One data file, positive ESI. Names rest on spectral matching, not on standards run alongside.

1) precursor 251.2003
71.086	999	C5H11+ (C11H16O2 lost)
99.080	515	C6H11O+ (C10H16O lost)
43.055	447	C3H7+
135.116	240	C10H15+ (C6H12O2 lost)
81.070	232	C6H9+ (C10H18O2 lost)
95.085	232	C7H11+ (C9H16O2 lost)
107.085	217	C8H11+ (C8H16O2 lost)
67.055	180	C5H7+ (C11H20O2 lost)
109.101	120	C8H13+ (C8H14O2 lost)
93.070	116	C7H9+ (C9H18O2 lost)
191.177	115
137.094	110
69.071	92
136.990	89
Result: Composition C16H27O2+; not identified further. Confidence 0.99.

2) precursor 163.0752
105.033	999	C7H5O+ (C3H6O lost)
77.039	411	C6H5+ (C4H6O2 lost)
41.039	153	C3H5+ (C7H6O2 lost)
79.053	48	C6H7+ (C4H4O2 lost)
Result: Composition C10H11O2+; not identified further. Confidence 1.00.

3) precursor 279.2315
81.071	999	C6H9+ (C12H22O2 lost)
43.055	949	C3H7+
67.055	743	C5H7+
95.085	715	C7H11+ (C11H20O2 lost)
85.102	489	C6H13+ (C12H18O2 lost)
71.086	451	C5H11+
219.174	416	C15H23O+ (C3H8O lost)
109.101	371	C8H13+ (C10H18O2 lost)
107.085	213	C8H11+ (C10H20O2 lost)
69.070	196	C5H9+
93.070	187	C7H9+ (C11H22O2 lost)
57.070	185	C4H9+
99.080	178	C6H11O+ (C12H20O lost)
79.054	176	C6H7+
Result: Composition C18H31O2+; not identified further. Confidence 1.00.

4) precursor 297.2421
43.054	999	C3H7+
81.070	995	C6H9+
71.086	770	C5H11+
99.080	710	C6H11O+ (C12H22O2 lost)
95.085	661	C7H11+
67.055	647	C5H7+
85.101	415	C6H13+
113.097	346
147.116	318	C11H15+ (C7H18O3 lost)
121.100	312	C9H13+ (C9H20O3 lost)
133.101	300	C10H13+ (C8H20O3 lost)
109.102	233	C8H13+ (C10H20O3 lost)
137.132	222	C10H17+ (C8H16O3 lost)
91.054	213	C7H7+
Result: Composition C18H33O3+; not identified further. Class: Fatty Acyls. Confidence 1.00.

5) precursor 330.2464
313.218	999	C18H33O2S+ (NH3 lost)
95.085	682	C7H11+
83.086	626	C6H11+
81.070	588	C6H9+
69.070	522	C5H9+
97.100	467	C7H13+
283.105	439
109.102	418	C8H13+
137.095	411	C9H13O+ (C9H23NOS lost)
61.011	383	C2H5S+
193.195	375	C14H25+ (C4H11NO2S lost)
133.100	325
217.191	321
67.055	288	C5H7+
Result: Ion C18H36NO2S+; neutral C18H35NO2S, RDBE 2; structure open.

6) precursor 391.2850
309.256	999	C23H33+ (CH6O4 lost)
355.260	841
337.250	259
145.100	210	C11H13+
373.271	175	C24H37O3+ (H2O lost)
245.153	119	C16H21O2+ (C8H18O2 lost)
149.131	117	C11H17+
319.242	98	C24H31+ (H8O4 lost)
310.260	89
215.179	84	C16H23+ (C8H16O4 lost)
147.115	81
327.266	74	C23H35O+ (CH2O2 + H2O lost)
163.148	68	C12H19+
201.162	66
Result: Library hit: 12-Ketolithocholic acid; C24H38O4; [M+H]+; CC(CCC(=O)O)C1CCC2C3CCC4CC(O)CCC4(C)C3CC(=O)C12C. Compound class: Steroids and steroid derivatives.

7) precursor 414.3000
414.297	999	C26H40NO3+ (precursor)
339.266	693	C24H35O+ (C2H5NO2 lost)
76.039	661	C2H6NO2+
158.080	374	C7H12NO3+ (piece *C(C)CCC(=O)NCC(=O)O)
321.256	372	C24H33+ (C2H7NO3 lost)
201.163	361	C15H21+
215.178	279	C16H23+ (C10H17NO3 lost)
175.147	214	C13H19+
189.163	189	C14H21+
161.131	181
135.116	149	C10H15+
147.116	149	C11H15+
238.142	126	C13H20NO3+ (C13H20 lost)
252.159	108	C14H22NO3+ (C12H18 lost)
Result: C26H43NO5, seen as [M+H-2H2O]+. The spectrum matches Glycoursodeoxycholic acid, C1CC2C3C(O)CC4CC(O)CCC4(C)C3CCC2(C)C1C(C)CCC(=O)NCC(=O)O (MSI level 2). Regioisomers cannot be ruled out by MS2. Compound class: Steroids and steroid derivatives.

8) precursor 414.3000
414.298	999	C26H40NO3+ (precursor)
339.267	725	C24H35O+ (C2H5NO2 lost)
76.040	709	C2H6NO2+
215.178	401	C16H23+ (C10H17NO3 lost)
201.163	400	C15H21+
321.257	395	C24H33+ (C2H7NO3 lost)
158.081	349	C7H12NO3+
161.132	268	C12H17+
175.147	257	C13H19+
149.132	171	C11H17+
189.163	150	C14H21+
135.117	144	C10H15+
147.117	141	C11H15+
163.111	124	C11H15O+
Result: Composition C26H40NO3+; not identified further. Class: Steroids and steroid derivatives. Confidence 1.00.

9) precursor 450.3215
414.299	999	C26H40NO3+ (2 H2O lost)
339.267	200	C24H35O+ (C2H9NO4 lost)
415.302	142
76.040	93	C2H6NO2+
321.256	92	C24H33+ (C2H11NO5 lost)
201.162	78	C15H21+
158.080	73	C7H12NO3+
175.147	51	C13H19+
215.178	48	C16H23+
Result: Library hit: Glycoursodeoxycholic acid; C26H43NO5; [M+H]+; CC(CCC(=O)NCC(=O)O)C1CCC2C3C(O)CC4CC(O)CCC4(C)C3CCC12C. Alternative with the same formula: glycodeoxycholic acid (CC(CCC(=O)NCC(=O)O)C1CCC2C3CCC4CC(O)CCC4(C)C3CC(O)C12C). (Steroids and steroid derivatives).

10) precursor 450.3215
414.300	999	C26H40NO3+ (2 H2O lost)
339.267	205	C24H35O+ (C2H9NO4 lost)
76.040	129	C2H6NO2+
415.303	127
321.257	97	C24H33+ (C2H11NO5 lost)
158.081	88	C7H12NO3+
201.163	64	C15H21+
215.178	58	C16H23+
175.147	41	C13H19+
Result: Level 2: Glycoursodeoxycholic acid | C26H43NO5 | [M+H]+ | CC(CCC(=O)NCC(=O)O)C1CCC2C3C(O)CC4CC(O)CCC4(C)C3CCC12C The spectrum does not separate it from glycodeoxycholic acid (CC(CCC(=O)NCC(=O)O)C1CCC2C3CCC4CC(O)CCC4(C)C3CC(O)C12C). Class: Lipids and lipid-like molecules / Steroids and steroid derivatives.

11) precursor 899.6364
432.310	999	C26H42NO4+
414.299	700	C26H40NO3+
450.320	359	C26H44NO5+
433.311	102
415.301	74
899.631	63	C52H87N2O10+ (precursor)
451.321	45
Result: Composition C52H87N2O10+; not identified further. Class: Steroids and steroid derivatives. Confidence 1.00.

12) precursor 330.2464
193.194	999	C14H25+ (C4H11NO2S lost)
81.070	565	C6H9+
95.086	553	C7H11+
69.070	394	C5H9+
109.101	350	C8H13+
97.101	312	C7H13+
83.086	294	C6H11+
217.194	267	C16H25+ (C2H11NO2S lost)
61.011	246	C2H5S+
123.116	244	C9H15+
67.055	221	C5H7+
133.101	182	C10H13+ (C8H23NO2S lost)
55.054	159	C4H7+
137.132	136	C10H17+ (C8H19NO2S lost)
Result: Formula only (level 4): C18H35NO2S, [M+H]+.

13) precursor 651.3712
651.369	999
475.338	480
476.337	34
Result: Not annotated.

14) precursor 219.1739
57.070	999	C4H9+ (C11H14O lost)
219.173	723	C15H23O+ (precursor)
163.112	217	C11H15O+ (C4H8 lost)
161.131	139	C12H17+ (C3H6O lost)
203.143	127	C14H19O+ (CH4 lost)
41.039	111	C3H5+ (C12H18O lost)
119.084	84
133.100	56
145.103	46
123.080	43	C8H11O+ (C7H12 lost)
93.069	42	C7H9+ (C8H14O lost)
105.068	42
67.055	41	C5H7+ (C10H16O lost)
Result: Composition C15H23O+; not identified further. Confidence 1.00.
Possible structures for C15H22O [M+H]+ (probability): C=C1C=C(C(C)(C)C)C(=O)C(C(C)(C)C)=C1 (0.17) | 3,5-Di-tert-butylbenzaldehyde, CC(C)(C)c1cc(C=O)cc(C(C)(C)C)c1 (0.05) | something else (0.78)

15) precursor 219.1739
57.070	999	C4H9+ (C11H14O lost)
219.173	678	C15H23O+ (precursor)
203.142	118	C14H19O+ (CH4 lost)
163.109	110
41.039	57	C3H5+ (C12H18O lost)
145.099	53
119.084	47	C9H11+ (C6H12O lost)
161.133	44	C12H17+ (C3H6O lost)
Result: Composition C15H23O+; not identified further. Confidence 1.00.
Possible structures for C15H22O [M+H]+ (probability): C=C1C=C(C(C)(C)C)C(=O)C(C(C)(C)C)=C1 (0.17) | 3,5-Di-tert-butylbenzaldehyde, CC(C)(C)c1cc(C=O)cc(C(C)(C)C)c1 (0.05) | something else (0.78)

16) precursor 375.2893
357.276	999	C24H37O2+ (H2O lost)
339.265	672
161.131	401
321.256	399	C24H33+ (3 H2O lost)
147.115	313
175.148	312	C13H19+
149.132	238	C11H17+
135.115	224
219.172	198
121.100	190	C9H13+
209.152	172
97.103	168
81.072	162
195.137	144	C12H19O2+ (C12H20O lost)
Result: Composition C24H39O3+; not identified further. Class: Steroids and steroid derivatives. Confidence 1.00.

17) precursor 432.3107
414.301	999	C26H40NO3+ (H2O lost)
339.267	591	C24H35O+ (C2H7NO3 lost)
76.038	542	C2H6NO2+
119.085	313	C9H11+
321.255	291
149.133	218	C11H17+
185.132	202	C14H17+
201.161	187
158.081	176	C7H12NO3+
163.146	163
233.193	159
205.156	158
258.196	147	C18H26O+•
350.079	138
Result: Composition C26H42NO4+; not identified further. Confidence 1.00.

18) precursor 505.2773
329.245	999	C20H34NaO2+ (C6H8O6 lost)
505.276	293	C26H42NaO8+ (precursor)
330.247	111
487.265	57	C26H40NaO7+ (H2O lost)
Result: Ion C26H42NaO8+, likely [M+Na]+ of C26H42O8; structure open. Confidence 0.90.

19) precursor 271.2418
271.241	999	C20H31+ (precursor)
121.101	735	C9H13+ (C11H18 lost)
95.086	686	C7H11+ (C13H20 lost)
109.101	556	C8H13+ (C12H18 lost)
149.133	544	C11H17+ (C9H14 lost)
215.179	514	C16H23+ (C4H8 lost)
107.086	485
123.117	482	C9H15+ (C11H16 lost)
163.148	468	C12H19+ (C8H12 lost)
161.133	464	C12H17+ (C8H14 lost)
201.163	456	C15H21+ (C5H10 lost)
81.071	447	C6H9+ (C14H22 lost)
119.086	383	C9H11+ (C11H20 lost)
159.117	332	C12H15+ (C8H16 lost)
Result: Composition C20H31+; not identified further. Confidence 1.00.

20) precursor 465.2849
271.241	999	C20H31+ (C6H10O7 lost)
81.070	674	C6H9+
149.132	503	C11H17+
163.147	459	C12H19+
121.101	436	C9H13+
95.086	427	C7H11+
135.117	418	C10H15+
161.132	408	C12H17+
107.086	354	C8H11+
187.148	325	C14H19+
119.085	300	C9H11+
201.163	282	C15H21+
109.100	272	C8H13+
175.148	270	C13H19+
Result: Composition C26H41O7+; not identified further. Confidence 0.99.

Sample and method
Source: Homo sapiens
Mass spectrometer: 6545 Q-TOF LC/MS
Project: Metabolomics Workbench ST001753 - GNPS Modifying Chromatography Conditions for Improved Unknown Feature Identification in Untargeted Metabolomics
